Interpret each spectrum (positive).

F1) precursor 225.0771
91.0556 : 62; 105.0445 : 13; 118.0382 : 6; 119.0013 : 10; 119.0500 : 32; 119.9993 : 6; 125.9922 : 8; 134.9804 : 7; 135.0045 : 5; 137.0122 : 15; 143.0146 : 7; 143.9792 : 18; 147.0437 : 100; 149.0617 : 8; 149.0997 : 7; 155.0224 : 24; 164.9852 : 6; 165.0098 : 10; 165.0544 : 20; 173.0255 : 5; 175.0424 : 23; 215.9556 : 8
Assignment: The ion is C11H13O5+. Confidence 0.98. It comes off at 2.5 min.
Candidates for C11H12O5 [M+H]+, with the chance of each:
Sinapic acid, COc1cc(C=CC(=O)O)cc(OC)c1O: 0.10
Garjasmin, COC(=O)C1=COC2OCC3(O)C=CC1C23: 0.07
none of these: 0.83

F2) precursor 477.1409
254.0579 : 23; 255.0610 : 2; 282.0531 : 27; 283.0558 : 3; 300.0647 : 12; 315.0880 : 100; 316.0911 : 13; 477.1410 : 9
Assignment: [M+H]+ of C23H24O11: linaroside, COc1ccc(-c2cc(=O)c3c(O)c(OC)c(OC4OC(CO)C(O)C(O)C4O)cc3o2)cc1, or an isomer much like it. Class: Flavonoids. Confidence 0.99. It comes off at 2.6 min.

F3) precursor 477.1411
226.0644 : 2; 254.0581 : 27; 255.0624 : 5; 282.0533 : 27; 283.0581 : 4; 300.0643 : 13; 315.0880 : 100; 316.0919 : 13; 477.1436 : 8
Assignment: [M+H]+ of C23H24O11: linaroside, COc1ccc(-c2cc(=O)c3c(O)c(OC)c(OC4OC(CO)C(O)C(O)C4O)cc3o2)cc1, or an isomer much like it. Class: Flavonoids. Confidence 0.99. It comes off at 2.6 min.

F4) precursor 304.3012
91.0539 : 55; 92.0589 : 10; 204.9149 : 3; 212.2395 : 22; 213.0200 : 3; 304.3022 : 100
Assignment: [M]+ of C21H38N: Benzododecinium, CCCCCCCCCCCC[N+](C)(C)Cc1ccccc1, or an isomer much like it. Class: Benzene and substituted derivatives. Confidence 0.95. It comes off at 7.7 min.
Candidates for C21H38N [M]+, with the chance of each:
Benzododecinium, CCCCCCCCCCCC[N+](C)(C)Cc1ccccc1: 0.48
none of these: 0.52

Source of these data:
Instrument: Maxis II HD Bruker q-TOF
Sample: run type: standard
Dataset: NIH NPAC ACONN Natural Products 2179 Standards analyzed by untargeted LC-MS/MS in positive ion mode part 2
